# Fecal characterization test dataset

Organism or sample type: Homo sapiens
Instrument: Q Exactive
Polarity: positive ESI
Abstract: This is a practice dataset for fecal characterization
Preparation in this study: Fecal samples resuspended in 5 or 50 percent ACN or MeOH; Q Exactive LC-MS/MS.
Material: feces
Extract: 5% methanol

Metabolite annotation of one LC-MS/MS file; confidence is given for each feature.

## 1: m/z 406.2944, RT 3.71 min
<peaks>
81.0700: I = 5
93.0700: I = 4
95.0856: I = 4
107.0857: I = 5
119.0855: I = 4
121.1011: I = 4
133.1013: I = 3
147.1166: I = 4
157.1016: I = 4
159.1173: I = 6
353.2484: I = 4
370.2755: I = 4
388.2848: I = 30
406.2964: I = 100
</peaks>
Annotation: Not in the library, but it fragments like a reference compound (COC(=O)CCC(C)C1CCC2C3CC(=O)C4CC(O)CCC4(C)C3CCC12C) offset by +0.9952 = +N -CH. Ion C24H40NO4+, neutral C24H39NO4. Treat the relationship as a lead only.
Assigned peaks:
- 81.0700 C6H9+
- 93.0700 C7H9+
- 95.0856 C7H11+
- 107.0857 C8H11+
- 119.0855 C9H11+
- 121.1011 C9H13+
- 133.1013 C10H13+
- 147.1166 C11H15+
- 157.1016 C12H13+
- 159.1173 C12H15+
- 388.2848 C24H38NO3+ (loss of H2O)
- 406.2964 C24H40NO4+ (precursor)

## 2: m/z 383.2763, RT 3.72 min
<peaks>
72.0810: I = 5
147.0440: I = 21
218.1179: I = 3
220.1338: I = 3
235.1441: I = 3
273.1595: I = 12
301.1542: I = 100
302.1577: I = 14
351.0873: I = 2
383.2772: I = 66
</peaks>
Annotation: Not annotated.

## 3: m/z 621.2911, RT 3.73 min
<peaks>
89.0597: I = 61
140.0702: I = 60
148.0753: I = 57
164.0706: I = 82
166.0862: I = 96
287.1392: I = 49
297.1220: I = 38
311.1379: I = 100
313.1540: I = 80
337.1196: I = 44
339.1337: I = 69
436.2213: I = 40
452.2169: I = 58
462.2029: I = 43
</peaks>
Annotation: Likely formula C33H40N4O8 ([M+H]+, ion C33H41N4O8+). Likely class: Tetrapyrroles and derivatives. Confidence 0.96.
Assigned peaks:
- 140.0702 C7H10NO2+
- 148.0753 C9H10NO+
- 164.0706 C9H10NO2+
- 166.0862 C9H12NO2+
- 287.1392 C16H19N2O3+
- 311.1379 C18H19N2O3+
- 313.1540 C18H21N2O3+
- 337.1196 C22H15N3O+•
- 339.1337 C19H19N2O4+
- 436.2213 C25H30N3O4+
- 452.2169 C25H30N3O5+
- 462.2029 C26H28N3O5+

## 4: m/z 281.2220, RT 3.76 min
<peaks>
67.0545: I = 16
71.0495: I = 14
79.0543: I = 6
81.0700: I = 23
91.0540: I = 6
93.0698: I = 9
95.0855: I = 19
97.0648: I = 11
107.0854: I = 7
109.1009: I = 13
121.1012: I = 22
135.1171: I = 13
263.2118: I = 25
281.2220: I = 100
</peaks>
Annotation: Composition C16H29N2O2+; not identified further. Confidence 0.98.
Assigned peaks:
- 67.0545 C5H7+
- 71.0495 C4H7O+
- 79.0543 C6H7+
- 81.0700 C6H9+
- 91.0540 C7H7+
- 93.0698 C7H9+
- 95.0855 C7H11+
- 97.0648 C6H9O+
- 107.0854 C8H11+
- 109.1009 C8H13+
- 121.1012 C9H13+
- 135.1171 C10H15+
- 263.2118 C16H27N2O+ (loss of H2O)
- 281.2220 C16H29N2O2+ (precursor)

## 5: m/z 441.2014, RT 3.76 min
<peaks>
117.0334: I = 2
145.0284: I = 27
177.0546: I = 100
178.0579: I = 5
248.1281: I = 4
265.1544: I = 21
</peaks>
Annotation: C24H28N2O6, seen as [M+H]+. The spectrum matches Diferuloyl putrescine, COc1cc(C=CC(=O)NCCCCNC(=O)C=Cc2ccc(O)c(OC)c2)ccc1O (MSI level 2). Compound class: Phenols.
Assigned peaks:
- 117.0334 C8H5O+
- 145.0284 C9H5O2+
- 177.0546 C10H9O3+ feruloyl acylium
- 248.1281 C14H18NO3+ (*CCCCNC(=O)C=Cc1ccc(O)c(OC)c1)
- 265.1544 C14H21N2O3+ (*NCCCCNC(=O)C=Cc1ccc(O)c(OC)c1)

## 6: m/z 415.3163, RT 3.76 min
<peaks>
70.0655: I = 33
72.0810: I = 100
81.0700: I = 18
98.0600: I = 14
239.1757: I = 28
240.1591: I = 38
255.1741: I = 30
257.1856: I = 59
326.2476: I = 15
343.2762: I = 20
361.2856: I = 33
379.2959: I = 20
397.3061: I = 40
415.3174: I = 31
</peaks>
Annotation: Likely formula C22H42N2O5 ([M+H]+, ion C22H43N2O5+). Confidence 0.86.
Assigned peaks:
- 70.0655 C4H8N+
- 72.0810 C4H10N+
- 81.0700 C6H9+
- 98.0600 C5H8NO+
- 239.1757 C13H23N2O2+
- 240.1591 C13H22NO3+
- 257.1856 C13H25N2O3+
- 326.2476 C22H32NO+ (loss of H11NO4)
- 361.2856 C22H37N2O2+ (loss of 3 H2O)
- 379.2959 C22H39N2O3+ (loss of 2 H2O)
- 397.3061 C22H41N2O4+ (loss of H2O)
- 415.3174 C22H43N2O5+ (precursor)

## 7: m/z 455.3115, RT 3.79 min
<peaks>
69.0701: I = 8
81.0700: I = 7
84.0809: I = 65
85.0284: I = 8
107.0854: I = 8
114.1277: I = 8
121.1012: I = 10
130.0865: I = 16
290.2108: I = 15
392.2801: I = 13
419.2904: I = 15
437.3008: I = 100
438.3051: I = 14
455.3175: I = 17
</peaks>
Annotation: Likely formula C24H42N2O6 ([M+H]+, ion C24H43N2O6+). Confidence 0.71.
Assigned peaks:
- 69.0701 C5H9+
- 81.0700 C6H9+
- 84.0809 C5H10N+
- 85.0284 C4H5O2+
- 107.0854 C8H11+
- 114.1277 C7H16N+
- 121.1012 C9H13+
- 130.0865 C6H12NO2+
- 290.2108 C18H28NO2+
- 392.2801 C23H38NO4+ (loss of CH5NO2)
- 419.2904 C24H39N2O4+ (loss of 2 H2O)
- 437.3008 C24H41N2O5+ (loss of H2O)

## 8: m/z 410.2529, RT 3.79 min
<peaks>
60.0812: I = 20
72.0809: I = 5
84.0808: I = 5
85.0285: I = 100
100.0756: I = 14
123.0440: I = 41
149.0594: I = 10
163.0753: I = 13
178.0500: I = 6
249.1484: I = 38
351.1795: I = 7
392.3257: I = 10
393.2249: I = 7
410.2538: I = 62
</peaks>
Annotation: Level 3: CAR 15:4;O2 | C22H35NO6 | [M+H]+.
Assigned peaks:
- 60.0812 C3H10N+
- 72.0809 C4H10N+
- 84.0808 C5H10N+
- 85.0285 C4H5O2+
- 100.0756 C5H10NO+
- 123.0440 C7H7O2+
- 149.0594 C9H9O2+
- 163.0753 C10H11O2+
- 178.0500 C9H8NO3+
- 249.1484 C15H21O3+
- 351.1795 C19H27O6+ (loss of C3H9N)
- 410.2538 C22H36NO6+ (precursor)

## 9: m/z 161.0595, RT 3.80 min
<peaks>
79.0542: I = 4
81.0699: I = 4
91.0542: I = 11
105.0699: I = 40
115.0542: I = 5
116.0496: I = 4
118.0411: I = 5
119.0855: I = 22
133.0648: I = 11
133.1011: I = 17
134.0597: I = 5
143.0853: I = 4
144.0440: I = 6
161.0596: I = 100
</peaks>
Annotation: Composition C10H9O2+; not identified further. Confidence 1.00.
Ranked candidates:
- 2-Methoxycinnamic acid, COc1ccccc1C=CC(=O)O as [M+H-H2O]+: 0.35
- 6-Methylcoumarin, Cc1ccc2oc(=O)ccc2c1 as [M+H]+: 0.03
- none of these: 0.62
Assigned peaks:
- 79.0542 C6H7+ (loss of C4H2O2)
- 91.0542 C7H7+ (loss of C3H2O2)
- 105.0699 C8H9+ (loss of C2O2)
- 115.0542 C9H7+ (loss of CH2O2)
- 118.0411 C8H6O+•
- 133.0648 C9H9O+ (loss of CO)
- 161.0596 C10H9O2+ (precursor)

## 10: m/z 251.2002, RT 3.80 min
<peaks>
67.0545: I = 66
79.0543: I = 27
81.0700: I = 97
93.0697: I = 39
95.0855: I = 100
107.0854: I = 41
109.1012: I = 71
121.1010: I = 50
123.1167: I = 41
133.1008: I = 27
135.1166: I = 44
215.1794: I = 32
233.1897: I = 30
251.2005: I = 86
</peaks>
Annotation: Composition C16H27O2+; not identified further. Likely class: Fatty Acyls. Confidence 1.00.
Assigned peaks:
- 67.0545 C5H7+
- 79.0543 C6H7+
- 81.0700 C6H9+
- 93.0697 C7H9+
- 95.0855 C7H11+
- 107.0854 C8H11+
- 109.1012 C8H13+
- 121.1010 C9H13+
- 123.1167 C9H15+
- 133.1008 C10H13+
- 135.1166 C10H15+
- 215.1794 C16H23+ (loss of 2 H2O)
- 233.1897 C16H25O+ (loss of H2O)
- 251.2005 C16H27O2+ (precursor)

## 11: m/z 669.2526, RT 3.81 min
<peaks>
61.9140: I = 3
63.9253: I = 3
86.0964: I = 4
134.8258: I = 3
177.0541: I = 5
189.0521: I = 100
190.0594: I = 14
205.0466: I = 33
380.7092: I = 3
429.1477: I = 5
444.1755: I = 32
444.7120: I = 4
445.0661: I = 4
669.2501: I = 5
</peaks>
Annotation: No confident match or formula.

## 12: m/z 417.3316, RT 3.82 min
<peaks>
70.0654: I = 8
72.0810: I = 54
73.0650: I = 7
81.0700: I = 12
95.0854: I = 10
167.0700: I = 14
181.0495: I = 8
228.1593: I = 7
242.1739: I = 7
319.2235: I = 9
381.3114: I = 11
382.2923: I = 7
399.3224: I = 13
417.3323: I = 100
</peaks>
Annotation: Composition C22H45N2O5+; not identified further. Confidence 0.99.
Assigned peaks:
- 70.0654 C4H8N+
- 72.0810 C4H10N+
- 73.0650 C4H9O+
- 81.0700 C6H9+
- 95.0854 C7H11+
- 167.0700 C9H11O3+
- 181.0495 C9H9O4+
- 228.1593 C12H22NO3+
- 319.2235 C15H31N2O5+ (loss of C7H14)
- 381.3114 C22H41N2O3+ (loss of 2 H2O)
- 399.3224 C22H43N2O4+ (loss of H2O)
- 417.3323 C22H45N2O5+ (precursor)
